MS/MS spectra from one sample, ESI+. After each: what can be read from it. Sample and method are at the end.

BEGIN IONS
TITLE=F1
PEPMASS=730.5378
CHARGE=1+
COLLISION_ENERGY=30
184.0734 100 C5H15NO4P+
86.0963 3
END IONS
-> Composition C40H77NO8P+; not identified further. Likely class: Glycerophospholipids. Estimated probability 1.00. Retention time: 536 s.

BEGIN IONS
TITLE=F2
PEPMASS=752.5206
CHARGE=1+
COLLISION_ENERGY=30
146.9816 100 C2H5NaO4P+
569.4532 83
693.4473 41 C37H67NaO8P+
547.4705 36 C35H63O4+
86.0962 25 C5H12N+
752.5214 25 C40H76NNaO8P+ precursor
570.4565 8
184.0739 7
95.0856 5 C7H11+
81.0699 3
465.2419 3
348.0936 3
258.1780 3
470.5440 3
END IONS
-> Ion C40H76NNaO8P+, likely [M+Na]+ of C40H76NO8P; structure open. Likely class: Glycerophospholipids. Estimated probability 0.97. Retention time: 537 s.

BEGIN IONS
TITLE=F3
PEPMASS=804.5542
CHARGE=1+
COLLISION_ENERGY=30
184.0732 100 C5H15NO4P+
86.0963 5 C5H12N+
125.0001 2
END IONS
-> Level 3: PC 38:7 | C46H78NO8P | [M+H]+. Retention time: 541 s.

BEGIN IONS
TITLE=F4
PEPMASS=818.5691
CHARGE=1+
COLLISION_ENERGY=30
184.0733 100 C5H15NO4P+
86.0963 3
END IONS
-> Ion C47H81NO8P+, likely [M+H]+ of C47H80NO8P; structure open. Likely class: Glycerophospholipids. Estimated probability 0.94. Retention time: 543 s.

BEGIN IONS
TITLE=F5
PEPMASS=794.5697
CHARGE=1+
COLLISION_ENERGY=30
184.0734 100 C5H15NO4P+
185.0766 6
86.0963 3
END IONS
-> Composition C45H81NO8P+; not identified further. Likely class: Glycerophospholipids. Estimated probability 1.00. Retention time: 544 s.

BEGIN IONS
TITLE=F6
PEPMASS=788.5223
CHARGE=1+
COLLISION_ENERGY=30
647.5029 100 C43H67O4+
363.2893 49 C23H39O3+
95.0852 21 C7H11+
184.0734 20 C5H15NO4P+
93.0696 18 C7H9+
107.0852 17 C8H11+
119.0853 16 C9H11+
121.1011 15 C9H13+
105.0697 13 C8H9+
131.0859 12 C10H11+
117.0695 12 C9H9+
145.1011 11 C11H13+
91.0539 11 C7H7+
133.1017 11 C10H13+
END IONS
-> Composition C45H75NO8P+; not identified further. Likely class: Glycerophospholipids. Estimated probability 1.00. Retention time: 547 s.

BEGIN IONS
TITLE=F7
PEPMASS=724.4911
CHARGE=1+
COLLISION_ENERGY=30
340.3205 100 C21H42NO2+
583.4722 55 C38H63O4+
341.3230 45
184.1700 30 C11H22NO+
313.2751 28 C22H35N+•
302.1961 25 C15H28NO5+
624.5056 16
623.5002 15
677.9979 12
123.1170 12 C9H15+
411.8070 11
398.6693 10
406.3129 10
278.9634 10
END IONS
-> PE 35:5, C40H70NO8P, [M+H]+; phosphatidylethanolamine by its class-specific fragments. Retention time: 547 s.

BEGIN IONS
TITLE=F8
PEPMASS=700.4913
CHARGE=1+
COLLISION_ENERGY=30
559.4722 100 C36H63O4+
299.2577 19 C18H35O3+
81.0697 9 C6H9+
95.0853 9 C7H11+
93.0698 9 C7H9+
560.4777 7
121.1012 7 C9H13+
109.1013 7 C8H13+
123.1169 5 C9H15+
135.1168 5 C10H15+
163.1479 4 C12H19+
107.0859 4 C8H11+
79.0541 4
97.1013 3
END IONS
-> phosphatidylethanolamine; PE 33:3; C38H70NO8P; [M+H]+. Retention time: 550 s.

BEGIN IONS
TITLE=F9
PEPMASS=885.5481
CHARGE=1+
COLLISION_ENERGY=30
341.3047 100 C21H41O3+
625.5190 78 C41H69O4+
95.0852 18 C7H11+
119.0857 14 C9H11+
131.0857 14 C10H11+
93.0698 11 C7H9+
184.0737 11
109.1011 10 C8H13+
201.1636 10 C15H21+
267.2120 9
159.1176 9
117.0700 9 C9H9+
105.0698 8 C8H9+
341.2525 8
END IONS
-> Ion C47H82O13P+, likely [M+H]+ of C47H81O13P; structure open. Likely class: Glycerophospholipids. Estimated probability 0.96. Retention time: 555 s.

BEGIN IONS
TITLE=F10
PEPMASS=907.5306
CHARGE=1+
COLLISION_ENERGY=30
283.0189 100 C6H13NaO9P+
647.4977 19 C34H73NaO7P+
625.5228 10
341.3031 7
907.5203 5 C47H81NaO13P+ precursor
265.0097 5
184.0743 4
314.7977 3
285.6830 3
END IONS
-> Ion C47H81NaO13P+, likely [M+Na]+ of C47H81O13P; structure open. Likely class: Glycerophospholipids. Estimated probability 0.97. Retention time: 555 s.

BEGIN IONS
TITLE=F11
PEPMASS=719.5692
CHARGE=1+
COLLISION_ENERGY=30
184.0732 100 C5H15NO4P+
185.0766 14
86.0962 2
END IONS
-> Ion C39H80N2O7P+, likely [M+H]+ of C39H79N2O7P; structure open. Estimated probability 0.91. Retention time: 557 s.

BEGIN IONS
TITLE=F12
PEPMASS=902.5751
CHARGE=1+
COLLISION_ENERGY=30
625.5190 100 C41H69O4+
341.3052 63 C21H41O3+
95.0852 11 C7H11+
626.5205 7
119.0854 7 C9H11+
131.0858 7 C10H11+
201.1637 6 C15H21+
109.1012 6 C8H13+
159.1170 5 C12H15+
117.0697 5 C9H9+
105.0700 4 C8H9+
107.0854 4
145.1010 4
97.1013 4
END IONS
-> phosphatidylinositol; PI 38:5; C47H81O13P; [M+NH4]+. Only the total of carbons and double bonds is known. Retention time: 558 s.

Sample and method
Mass spectrometer: Thermo Orbitrap ID-X Tribrid
Run type: pooled QC
Method: positive mode lipidomics, C18
Sample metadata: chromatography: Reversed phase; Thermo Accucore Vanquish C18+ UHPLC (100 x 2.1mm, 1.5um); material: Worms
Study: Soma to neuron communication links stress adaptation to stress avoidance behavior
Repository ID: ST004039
